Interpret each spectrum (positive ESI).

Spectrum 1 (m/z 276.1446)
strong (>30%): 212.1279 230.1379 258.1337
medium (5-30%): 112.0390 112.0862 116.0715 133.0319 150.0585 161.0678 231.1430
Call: The ion is C12H22NO6+. Confidence 1.00. tR 21 s.
Annotated peaks: 258.1337 C12H20NO5+ (loss of H2O); 230.1379 C11H20NO4+ (loss of CH2O2); 212.1279 C11H18NO3+ (loss of CH2O2 + H2O); 116.0715 C5H10NO2+; 112.0390 C5H6NO2+
Structure candidates for C12H23NO7 [M+H-H2O]+, most likely first: CC(C)CC(NCC(=O)C(O)C(O)C(O)CO)C(=O)O (0.17); CC(C)CC(NC(C=O)C(O)C(O)C(O)CO)C(=O)O (0.16); something else (0.67)

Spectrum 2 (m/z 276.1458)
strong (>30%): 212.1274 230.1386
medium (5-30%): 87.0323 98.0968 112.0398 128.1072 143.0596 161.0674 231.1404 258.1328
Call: The ion is C12H22NO6+. Likely class: Carboxylic acids and derivatives. Confidence 1.00. tR 23 s.
Annotated peaks: 258.1328 C12H20NO5+ (loss of H2O); 230.1386 C11H20NO4+ (loss of CH2O2); 212.1274 C11H18NO3+ (loss of CH2O2 + H2O); 128.1072 C7H14NO+; 112.0398 C5H6NO2+; 98.0968 C6H12N+
Structure candidates for C12H23NO7 [M+H-H2O]+, most likely first: CC(C)CC(NCC(=O)C(O)C(O)C(O)CO)C(=O)O (0.18); CC(C)CC(NC(C=O)C(O)C(O)C(O)CO)C(=O)O (0.16); something else (0.66)

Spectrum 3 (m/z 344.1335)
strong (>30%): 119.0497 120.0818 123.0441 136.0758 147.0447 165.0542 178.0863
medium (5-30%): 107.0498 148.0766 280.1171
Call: Ion C15H22NO8+, likely [M+H]+ of C15H21NO8; structure open. Confidence 0.94. tR 27 s.
Annotated peaks: 280.1171 C14H18NO5+ (loss of CH2O2 + H2O); 178.0863 C10H12NO2+; 165.0542 C9H9O3+; 148.0766 C9H10NO+; 147.0447 C9H7O2+; 136.0758 C8H10NO+; 123.0441 C7H7O2+; 120.0818 C8H10N+; 119.0497 C8H7O+; 107.0498 C7H7O+
Structure candidates for C15H21NO8 [M+H]+, most likely first: O=C(O)C(Cc1ccc(O)cc1)NC1OC(CO)C(O)C(O)C1O (0.10); N-Fructosyl tyrosine, O=C(O)C(Cc1ccc(O)cc1)NCC1(O)OC(CO)C(O)C1O (0.08); N-(1-deoxy-fructopyranos-1-yl)-tyrosine betaine, O=C(O)C(Cc1ccc(O)cc1)NCC1(O)OCC(O)C(O)C1O (0.08); O=C(O)C(Cc1ccc(O)cc1)NC1(CO)OC(CO)C(O)C1O (0.05); O=CC(NC(Cc1ccc(O)cc1)C(=O)O)C(O)C(O)C(O)CO (in silico) (0.03); something else (0.66)

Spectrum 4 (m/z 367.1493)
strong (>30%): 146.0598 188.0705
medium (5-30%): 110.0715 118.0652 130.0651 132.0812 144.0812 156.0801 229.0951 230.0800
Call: Formula C17H22N2O7, ion [M+H]+. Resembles 1-beta-D-Glucopyranosyl-L-tryptophan (NC(Cc1cn(C2OC(CO)C(O)C(O)C2O)c2ccccc12)C(=O)O) but not peak for peak; possibly an isomer. tR 42 s.
Annotated peaks: 230.0800 C13H12NO3+; 188.0705 C11H10NO2+; 156.0801 C11H10N+; 146.0598 C9H8NO+; 144.0812 C10H10N+; 132.0812 C9H10N+; 130.0651 C9H8N+; 118.0652 C8H8N+

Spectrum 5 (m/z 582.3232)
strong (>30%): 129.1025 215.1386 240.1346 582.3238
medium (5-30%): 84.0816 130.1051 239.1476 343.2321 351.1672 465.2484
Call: Ion C26H44N7O8+, likely [M+H]+ of C26H43N7O8; structure open. Confidence 0.95. tR 50 s.
Annotated peaks: 582.3238 C26H44N7O8+ precursor; 240.1346 C11H18N3O3+; 215.1386 C10H19N2O3+; 129.1025 C6H13N2O+; 84.0816 C5H10N+

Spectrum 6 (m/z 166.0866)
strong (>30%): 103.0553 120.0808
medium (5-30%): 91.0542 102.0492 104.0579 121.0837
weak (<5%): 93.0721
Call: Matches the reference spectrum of Phenylalanine. Formula C9H11NO2, ion [M+H]+, structure NC(Cc1ccccc1)C(=O)O. tR 56 s.
Annotated peaks: 120.0808 C8H10N+ phenylalanine immonium; 103.0553 C8H7+ (loss of CH5NO2); 91.0542 C7H7+ benzyl/tropylium

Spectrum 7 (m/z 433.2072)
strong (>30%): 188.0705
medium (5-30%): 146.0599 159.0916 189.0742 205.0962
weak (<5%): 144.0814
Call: Ion C21H29N4O6+, likely [M+H]+ of C21H28N4O6; structure open. Confidence 0.98. tR 59 s.
Annotated peaks: 188.0705 C11H10NO2+; 159.0916 C10H11N2+; 146.0599 C9H8NO+; 144.0814 C10H10N+

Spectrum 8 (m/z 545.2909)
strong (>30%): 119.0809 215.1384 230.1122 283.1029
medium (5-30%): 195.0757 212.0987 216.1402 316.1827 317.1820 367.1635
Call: Ion C23H41N6O9+, likely [M+H]+ of C23H40N6O9; structure open. Confidence 0.90. tR 70 s.
Annotated peaks: 316.1827 C9H26N5O7+; 119.0809 C4H11N2O2+
Structure candidates for C23H40N6O9 [M+H]+, most likely first: CC(C)C(NC(=O)C1CCCN1C(=O)C(NC(=O)C(CCC(N)=O)NC(=O)C(N)C(C)O)C(C)O)C(=O)O (in silico) (0.18); something else (0.82)

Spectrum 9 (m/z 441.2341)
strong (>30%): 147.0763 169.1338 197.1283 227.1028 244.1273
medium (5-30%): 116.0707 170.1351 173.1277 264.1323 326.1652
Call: Ion C20H33N4O7+, likely [M+H]+ of C20H32N4O7; structure open. Confidence 0.94. tR 71 s.
Annotated peaks: 244.1273 C10H18N3O4+; 227.1028 C10H15N2O4+; 197.1283 C10H17N2O2+; 173.1277 C8H17N2O2+; 169.1338 C9H17N2O+; 147.0763 C5H11N2O3+; 116.0707 C5H10NO2+
Structure candidates for C20H32N4O7 [M+H]+, most likely first: CC(C)C(NC(=O)C1CCCN1)C(=O)NC(CCC(=O)O)C(=O)N1CCCC1C(=O)O (in silico) (0.14); something else (0.86)

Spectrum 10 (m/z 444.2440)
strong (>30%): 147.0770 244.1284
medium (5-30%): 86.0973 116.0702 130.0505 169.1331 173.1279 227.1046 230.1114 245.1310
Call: Ion C19H34N5O7+, likely [M+H]+ of C19H33N5O7; structure open. Confidence 0.95. tR 92 s.
Annotated peaks: 227.1046 C10H15N2O4+; 169.1331 C9H17N2O+; 147.0770 C5H11N2O3+; 130.0505 C5H8NO3+; 116.0702 C5H10NO2+; 86.0973 C5H12N+
Structure candidates for C19H33N5O7 [M+H]+, most likely first: CCC(C)C(NC(=O)C(N)CO)C(=O)N1CCCC1C(=O)NC(CCC(N)=O)C(=O)O (in silico) (0.13); CC(C)CC(NC(=O)C(N)CO)C(=O)N1CCCC1C(=O)NC(CCC(N)=O)C(=O)O (in silico) (0.06); something else (0.81)

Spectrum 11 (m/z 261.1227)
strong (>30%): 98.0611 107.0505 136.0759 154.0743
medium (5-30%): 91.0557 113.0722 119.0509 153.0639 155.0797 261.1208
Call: Formula C14H16N2O3, ion [M+H]+. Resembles cyclo(tyrosyl-prolyl) (O=C1NC(Cc2ccc(O)cc2)C(=O)N2CCCC12) but not peak for peak; possibly an isomer. tR 96 s.
Annotated peaks: 136.0759 C8H10NO+; 119.0509 C8H7O+; 113.0722 C5H9N2O+; 107.0505 C7H7O+; 98.0611 C5H8NO+; 91.0557 C7H7+

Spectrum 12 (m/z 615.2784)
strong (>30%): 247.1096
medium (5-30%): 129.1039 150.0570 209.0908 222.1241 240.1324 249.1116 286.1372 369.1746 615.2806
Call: Ion C26H43N6O9S+, likely [M+H]+ of C26H42N6O9S; structure open. Confidence 0.93. tR 103 s.
Annotated peaks: 615.2806 C26H43N6O9S+ precursor; 222.1241 C11H16N3O2+; 129.1039 C6H13N2O+
Structure candidates for C26H42N6O9S [M+H]+, most likely first: CSCCC(NC(=O)C1CCCN1C(=O)C(CCC(=O)O)NC(=O)C(CCCCN)NC(=O)C1CCC(=O)N1)C(=O)O (in silico) (0.23); something else (0.77)

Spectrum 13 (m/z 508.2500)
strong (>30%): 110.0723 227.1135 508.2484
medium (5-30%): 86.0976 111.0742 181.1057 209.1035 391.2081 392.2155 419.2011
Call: Ion C22H34N7O7+, likely [M+H]+ of C22H33N7O7; structure open. Confidence 0.92. tR 137 s.
Annotated peaks: 508.2484 C22H34N7O7+ precursor; 419.2011 C19H27N6O5+ (loss of C3H7NO2); 391.2081 C18H27N6O4+; 110.0723 C5H8N3+; 86.0976 C5H12N+
Structure candidates for C22H33N7O7 [M+H]+, most likely first: CCC(C)C(NC(=O)CNC(=O)C1CCC(=O)N1)C(=O)NC(Cc1cnc[nH]1)C(=O)NC(C)C(=O)O (in silico) (0.21); something else (0.79)

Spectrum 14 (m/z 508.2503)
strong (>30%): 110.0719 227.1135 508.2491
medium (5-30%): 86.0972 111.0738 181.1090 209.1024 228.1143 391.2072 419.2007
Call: Ion C22H34N7O7+, likely [M+H]+ of C22H33N7O7; structure open. Confidence 0.92. tR 139 s.
Annotated peaks: 508.2491 C22H34N7O7+ precursor; 419.2007 C19H27N6O5+ (loss of C3H7NO2); 110.0719 C5H8N3+; 86.0972 C5H12N+
Structure candidates for C22H33N7O7 [M+H]+, most likely first: CCC(C)C(NC(=O)CNC(=O)C1CCC(=O)N1)C(=O)NC(Cc1cnc[nH]1)C(=O)NC(C)C(=O)O (in silico) (0.21); something else (0.79)

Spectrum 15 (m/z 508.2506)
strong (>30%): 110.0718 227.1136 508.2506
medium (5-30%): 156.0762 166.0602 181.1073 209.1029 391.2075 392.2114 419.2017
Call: Ion C22H34N7O7+, likely [M+H]+ of C22H33N7O7; structure open. Confidence 0.93. tR 145 s.
Annotated peaks: 508.2506 C22H34N7O7+ precursor; 419.2017 C19H27N6O5+ (loss of C3H7NO2); 156.0762 C6H10N3O2+; 110.0718 C5H8N3+
Structure candidates for C22H33N7O7 [M+H]+, most likely first: CCC(C)C(NC(=O)CNC(=O)C1CCC(=O)N1)C(=O)NC(Cc1cnc[nH]1)C(=O)NC(C)C(=O)O (in silico) (0.21); something else (0.79)

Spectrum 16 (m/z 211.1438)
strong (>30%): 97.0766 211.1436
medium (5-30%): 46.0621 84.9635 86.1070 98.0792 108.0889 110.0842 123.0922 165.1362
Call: The ion is C11H19N2O2+. Confidence 0.95. tR 169 s.
Annotated peaks: 211.1436 C11H19N2O2+ precursor; 123.0922 C7H11N2+ (loss of C4H8O2); 97.0766 C5H9N2+

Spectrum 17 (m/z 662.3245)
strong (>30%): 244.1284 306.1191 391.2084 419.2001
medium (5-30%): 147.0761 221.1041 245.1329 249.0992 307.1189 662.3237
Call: Ion C29H44N9O9+, likely [M+H]+ of C29H43N9O9; structure open. Likely class: Polypeptides. Confidence 0.97. tR 201 s.
Structure candidates for C29H43N9O9 [M+H]+, most likely first: CC(C)CC(NC(=O)CNC(=O)C(Cc1cnc[nH]1)NC(=O)C1CCC(=O)N1)C(=O)N1CCCC1C(=O)NC(CCC(N)=O)C(=O)O (in silico) (0.12); CCC(C)C(NC(=O)CNC(=O)C(Cc1cnc[nH]1)NC(=O)C1CCC(=O)N1)C(=O)N1CCCC1C(=O)NC(CCC(N)=O)C(=O)O (in silico) (0.09); something else (0.79)

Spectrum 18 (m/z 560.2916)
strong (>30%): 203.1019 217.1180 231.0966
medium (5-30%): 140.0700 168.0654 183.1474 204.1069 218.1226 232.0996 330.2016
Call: Ion C24H42N5O10+, likely [M+H]+ of C24H41N5O10; structure open. Confidence 0.95. tR 211 s.
Annotated peaks: 217.1180 C9H17N2O4+; 168.0654 C8H10NO3+
Structure candidates for C24H41N5O10 [M+H]+, most likely first: CCC(C)C(NC(=O)C(CCC(=O)O)NC(=O)C(N)C(C)O)C(=O)N1CCCC1C(=O)NC(C(=O)O)C(C)O (in silico) (0.12); CC(C)CC(NC(=O)C(CCC(=O)O)NC(=O)C(N)C(C)O)C(=O)N1CCCC1C(=O)NC(C(=O)O)C(C)O (in silico) (0.07); something else (0.81)

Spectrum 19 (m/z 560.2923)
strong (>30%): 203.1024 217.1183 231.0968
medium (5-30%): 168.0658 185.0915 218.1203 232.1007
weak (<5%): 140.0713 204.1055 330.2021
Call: Ion C24H42N5O10+, likely [M+H]+ of C24H41N5O10; structure open. Confidence 0.97. tR 213 s.
Annotated peaks: 217.1183 C9H17N2O4+; 203.1024 C8H15N2O4+; 168.0658 C8H10NO3+; 140.0713 C7H10NO2+
Structure candidates for C24H41N5O10 [M+H]+, most likely first: CCC(C)C(NC(=O)C(CCC(=O)O)NC(=O)C(N)C(C)O)C(=O)N1CCCC1C(=O)NC(C(=O)O)C(C)O (in silico) (0.12); CC(C)CC(NC(=O)C(CCC(=O)O)NC(=O)C(N)C(C)O)C(=O)N1CCCC1C(=O)NC(C(=O)O)C(C)O (in silico) (0.07); something else (0.81)

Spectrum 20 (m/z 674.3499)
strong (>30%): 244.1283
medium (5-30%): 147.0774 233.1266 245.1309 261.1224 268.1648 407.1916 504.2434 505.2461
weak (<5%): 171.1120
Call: Ion C32H48N7O9+, likely [M+H]+ of C32H47N7O9; structure open. Confidence 0.96. tR 215 s.
Annotated peaks: 147.0774 C5H11N2O3+
Structure candidates for C32H47N7O9 [M+H]+, most likely first: CC(N)C(=O)NC(C(=O)N1CCCC1C(=O)NC(Cc1ccc(O)cc1)C(=O)N1CCCC1C(=O)NC(CCC(N)=O)C(=O)O)C(C)C (0.51); something else (0.49)

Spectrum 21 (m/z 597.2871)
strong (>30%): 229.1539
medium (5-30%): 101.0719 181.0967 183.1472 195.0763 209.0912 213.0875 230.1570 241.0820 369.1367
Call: Ion C26H41N6O10+, likely [M+H]+ of C26H40N6O10; structure open. Confidence 0.93. tR 226 s.
Annotated peaks: 369.1367 C10H21N6O9+; 229.1539 C11H21N2O3+; 195.0763 C9H11N2O3+; 181.0967 C9H13N2O2+; 101.0719 C4H9N2O+

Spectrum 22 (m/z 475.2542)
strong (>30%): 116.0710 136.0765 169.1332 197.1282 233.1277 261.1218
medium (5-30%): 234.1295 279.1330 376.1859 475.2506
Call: Ion C24H35N4O6+, likely [M+H]+ of C24H34N4O6; structure open. Confidence 0.96. tR 227 s.
Annotated peaks: 376.1859 C19H26N3O5+ (loss of C5H9NO); 197.1282 C10H17N2O2+; 169.1332 C9H17N2O+; 136.0765 C8H10NO+; 116.0710 C5H10NO2+
Structure candidates for C24H34N4O6 [M+H]+, most likely first: CC(C)C(N)C(=O)N1CCCC1C(=O)NC(Cc1ccc(O)cc1)C(=O)N1CCCC1C(=O)O (in silico) (0.23); something else (0.77)

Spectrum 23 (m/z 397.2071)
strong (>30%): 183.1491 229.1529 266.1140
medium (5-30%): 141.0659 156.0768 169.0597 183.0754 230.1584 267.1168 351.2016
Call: Ion C18H29N4O6+, likely [M+H]+ of C18H28N4O6; structure open. Confidence 0.93. tR 228 s.
Annotated peaks: 351.2016 C17H27N4O4+ (loss of CH2O2); 266.1140 C12H16N3O4+; 229.1529 C11H21N2O3+; 183.1491 C10H19N2O+; 183.0754 C8H11N2O3+; 169.0597 C7H9N2O3+; 156.0768 C6H10N3O2+; 141.0659 C6H9N2O2+
Structure candidates for C18H28N4O6 [M+H]+, most likely first: CCC(C)C(NC(=O)C1CCCN1C(=O)CNC(=O)C1CCC(=O)N1)C(=O)O (in silico) (0.12); CC(C)CC(NC(=O)C1CCCN1C(=O)CNC(=O)C1CCC(=O)N1)C(=O)O (in silico) (0.06); something else (0.82)

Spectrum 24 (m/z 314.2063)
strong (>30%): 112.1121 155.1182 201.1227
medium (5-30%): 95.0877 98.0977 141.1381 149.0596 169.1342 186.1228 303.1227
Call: The ion is C15H28N3O4+. Confidence 0.99. tR 231 s.
Annotated peaks: 201.1227 C9H17N2O3+; 186.1228 C8H16N3O2+; 169.1342 C9H17N2O+; 155.1182 C8H15N2O+; 149.0596 C9H9O2+; 141.1381 C8H17N2+; 112.1121 C7H14N+; 98.0977 C6H12N+; 95.0877 C7H11+

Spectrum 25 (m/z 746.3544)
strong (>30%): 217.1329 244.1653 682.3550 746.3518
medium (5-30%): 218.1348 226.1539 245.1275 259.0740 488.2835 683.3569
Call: Ion C35H52N7O9S+, likely [M+H]+ of C35H51N7O9S; structure open. Confidence 0.96. tR 234 s.
Annotated peaks: 746.3518 C35H52N7O9S+ precursor; 244.1653 C11H22N3O3+
Structure candidates for C35H51N7O9S [M+H]+, most likely first: CS(=O)CCC(NC(=O)C1CCC(=O)N1)C(=O)N1CCCC1C(=O)NC(Cc1ccccc1)C(=O)N1CCCC1C(=O)NC(CCCCN)C(=O)O (in silico) (0.20); something else (0.80)

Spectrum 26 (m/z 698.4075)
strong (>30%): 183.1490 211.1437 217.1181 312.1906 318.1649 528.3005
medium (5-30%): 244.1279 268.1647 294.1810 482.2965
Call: Ion C32H56N7O10+, likely [M+H]+ of C32H55N7O10; structure open. Confidence 0.99. tR 235 s.
Annotated peaks: 211.1437 C11H19N2O2+; 183.1490 C10H19N2O+

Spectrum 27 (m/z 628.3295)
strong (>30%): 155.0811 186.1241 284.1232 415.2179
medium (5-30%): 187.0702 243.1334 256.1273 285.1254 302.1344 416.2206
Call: Ion C27H46N7O10+, likely [M+H]+ of C27H45N7O10; structure open. Confidence 0.98. tR 237 s.
Annotated peaks: 186.1241 C8H16N3O2+; 155.0811 C7H11N2O2+
Structure candidates for C27H45N7O10 [M+H]+, most likely first: CCC(C)C(NC(=O)C(CCC(=O)O)NC(=O)CNC(=O)C1CCCN1C(=O)C(NC(=O)C(N)CC(N)=O)C(C)C)C(=O)O (in silico) (0.08); CC(C)CC(NC(=O)C(CCC(=O)O)NC(=O)CNC(=O)C1CCCN1C(=O)C(NC(=O)C(N)CC(N)=O)C(C)C)C(=O)O (in silico) (0.03); something else (0.89)

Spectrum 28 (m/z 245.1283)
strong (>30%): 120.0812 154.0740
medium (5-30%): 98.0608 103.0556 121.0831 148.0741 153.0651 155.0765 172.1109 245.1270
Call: The ion is C14H17N2O2+. Confidence 1.00. tR 241 s.
Annotated peaks: 245.1270 C14H17N2O2+ precursor; 172.1109 C12H14N+ (loss of C2H3NO2); 153.0651 C7H9N2O2+ (loss of C7H8); 120.0812 C8H10N+; 103.0556 C8H7+; 98.0608 C5H8NO+

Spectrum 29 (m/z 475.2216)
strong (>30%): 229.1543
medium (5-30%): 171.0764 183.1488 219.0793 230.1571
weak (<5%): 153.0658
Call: The ion is C20H35N4O7S+. Confidence 1.00. tR 246 s.
Annotated peaks: 229.1543 C11H21N2O3+; 183.1488 C10H19N2O+; 171.0764 C7H11N2O3+; 153.0658 C7H9N2O2+

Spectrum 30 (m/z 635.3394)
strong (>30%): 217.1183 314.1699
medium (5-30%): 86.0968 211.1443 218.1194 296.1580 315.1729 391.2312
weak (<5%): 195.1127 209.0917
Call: Ion C30H47N6O9+, likely [M+H]+ of C30H46N6O9; structure open. Confidence 0.92. tR 253 s.
Annotated peaks: 296.1580 C9H22N5O6+; 211.1443 C11H19N2O2+; 209.0917 C10H13N2O3+; 195.1127 C10H15N2O2+; 86.0968 C5H12N+
Structure candidates for C30H46N6O9 [M+H]+, most likely first: CC(C)CC(NC(=O)C1CCCN1C(=O)C1CCC(=O)N1)C(=O)N1CCCC1C(=O)N1CCCC1C(=O)NC(C(=O)O)C(C)O (in silico) (0.13); CCC(C)C(NC(=O)C1CCCN1C(=O)C1CCC(=O)N1)C(=O)N1CCCC1C(=O)N1CCCC1C(=O)NC(C(=O)O)C(C)O (in silico) (0.03); something else (0.84)

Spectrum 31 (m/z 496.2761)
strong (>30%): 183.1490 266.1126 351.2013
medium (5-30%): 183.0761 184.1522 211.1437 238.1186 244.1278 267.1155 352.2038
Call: Ion C23H38N5O7+, likely [M+H]+ of C23H37N5O7; structure open. Confidence 0.99. tR 258 s.
Annotated peaks: 238.1186 C11H16N3O3+; 211.1437 C11H19N2O2+; 183.1490 C10H19N2O+; 183.0761 C8H11N2O3+
Structure candidates for C23H37N5O7 [M+H]+, most likely first: CCC(C)C(NC(=O)C1CCCN1C(=O)CNC(=O)C1CCC(=O)N1)C(=O)NC(C(=O)O)C(C)C (in silico) (0.15); CC(C)CC(NC(=O)C1CCCN1C(=O)CNC(=O)C1CCC(=O)N1)C(=O)NC(C(=O)O)C(C)C (in silico) (0.04); something else (0.81)

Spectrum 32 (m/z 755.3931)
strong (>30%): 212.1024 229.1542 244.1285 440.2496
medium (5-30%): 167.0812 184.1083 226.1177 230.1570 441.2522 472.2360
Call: Ion C33H55N8O12+, likely [M+H]+ of C33H54N8O12; structure open. Confidence 0.98. tR 263 s.
Annotated peaks: 184.1083 C8H14N3O2+

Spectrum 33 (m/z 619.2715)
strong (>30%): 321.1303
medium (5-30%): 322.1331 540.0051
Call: The ion is C30H44NaO12+. Confidence 0.91. tR 267 s.

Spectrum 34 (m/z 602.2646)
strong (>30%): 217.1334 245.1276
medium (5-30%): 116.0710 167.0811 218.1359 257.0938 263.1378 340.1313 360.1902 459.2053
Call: Ion C29H40N5O7S+, likely [M+H]+ of C29H39N5O7S; structure open. Confidence 0.98. tR 302 s.
Annotated peaks: 217.1334 C13H17N2O+; 167.0811 C8H11N2O2+; 116.0710 C5H10NO2+
Structure candidates for C29H39N5O7S [M+H]+, most likely first: CSCCC(NC(=O)C1CCC(=O)N1)C(=O)N1CCCC1C(=O)NC(Cc1ccccc1)C(=O)N1CCCC1C(=O)O (in silico) (0.22); something else (0.78)

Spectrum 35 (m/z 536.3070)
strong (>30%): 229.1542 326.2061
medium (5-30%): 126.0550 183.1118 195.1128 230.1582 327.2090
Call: Ion C26H42N5O7+, likely [M+H]+ of C26H41N5O7; structure open. Confidence 0.98. tR 306 s.
Annotated peaks: 229.1542 C11H21N2O3+; 195.1128 C10H15N2O2+; 126.0550 C6H8NO2+
Structure candidates for C26H41N5O7 [M+H]+, most likely first: CCC(C)C(NC(=O)C1CCCN1C(=O)C1CCCN1C(=O)C(NC(=O)C1CCC(=O)N1)C(C)C)C(=O)O (in silico) (0.10); CC(C)CC(NC(=O)C1CCCN1C(=O)C1CCCN1C(=O)C(NC(=O)C1CCC(=O)N1)C(C)C)C(=O)O (in silico) (0.06); something else (0.84)

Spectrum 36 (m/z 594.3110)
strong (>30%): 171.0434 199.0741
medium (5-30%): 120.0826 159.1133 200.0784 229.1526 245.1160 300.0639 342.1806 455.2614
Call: Unassigned. tR 317 s.

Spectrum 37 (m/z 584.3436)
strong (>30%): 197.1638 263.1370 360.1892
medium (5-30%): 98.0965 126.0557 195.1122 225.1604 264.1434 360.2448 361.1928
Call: Ion C31H46N5O6+, likely [M+H]+ of C31H45N5O6; structure open. Likely class: Polypeptides. Confidence 0.93. tR 333 s.
Annotated peaks: 225.1604 C12H21N2O2+; 126.0557 C6H8NO2+; 98.0965 C6H12N+

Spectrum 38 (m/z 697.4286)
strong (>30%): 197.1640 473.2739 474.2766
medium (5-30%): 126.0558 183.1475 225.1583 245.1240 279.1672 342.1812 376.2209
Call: Ion C37H57N6O7+, likely [M+H]+ of C37H56N6O7; structure open. Confidence 0.92. tR 356 s.
Annotated peaks: 279.1672 C10H23N4O5+; 126.0558 C6H8NO2+

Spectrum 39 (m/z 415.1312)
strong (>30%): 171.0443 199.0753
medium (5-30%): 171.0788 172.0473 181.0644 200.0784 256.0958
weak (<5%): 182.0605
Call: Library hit: nafcillin; C21H22N2O5S; [M+H]+; CCOc1ccc2ccccc2c1C(=O)NC1C(=O)N2C1SC(C)(C)C2C(=O)O. tR 377 s.
Annotated peaks: 256.0958 C15H14NO3+; 182.0605 C12H8NO+

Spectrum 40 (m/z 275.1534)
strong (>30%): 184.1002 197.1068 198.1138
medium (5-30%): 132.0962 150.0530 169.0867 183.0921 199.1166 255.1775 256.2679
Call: Ion C19H19N2+, likely [M+H]+ of C19H18N2; structure open. Confidence 0.96. tR 467 s.
Annotated peaks: 197.1068 C13H13N2+ (loss of C6H6); 183.0921 C12H11N2+ (loss of C7H8)
Structure candidates for C19H18N2 [M+H]+, most likely first: PTPD, Cc1ccccc1Nc1ccc(Nc2ccccc2)cc1 (0.30); 3-N-(3-methylphenyl)-1-N-phenylbenzene-1,3-diamine, Cc1cccc(Nc2cccc(Nc3ccccc3)c2)c1 (0.08); 4-N-(3-methylphenyl)-1-N-phenylbenzene-1,4-diamine, Cc1cccc(Nc2ccc(Nc3ccccc3)cc2)c1 (0.07); 2-N-(3-methylphenyl)-1-N-phenylbenzene-1,2-diamine, Cc1cccc(Nc2ccccc2Nc2ccccc2)c1 (0.05); 4-N-(4-methylphenyl)-1-N-phenylbenzene-1,4-diamine, Cc1ccc(Nc2ccc(Nc3ccccc3)cc2)cc1 (0.05); something else (0.45)

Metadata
Sample origin: Staphylococcus aureus
MS platform: maxis
Preparation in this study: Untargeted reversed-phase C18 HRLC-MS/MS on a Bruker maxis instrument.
Run details: medium: RPMI
Data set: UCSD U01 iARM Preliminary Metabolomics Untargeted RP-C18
Tags: UCSD U01
Repository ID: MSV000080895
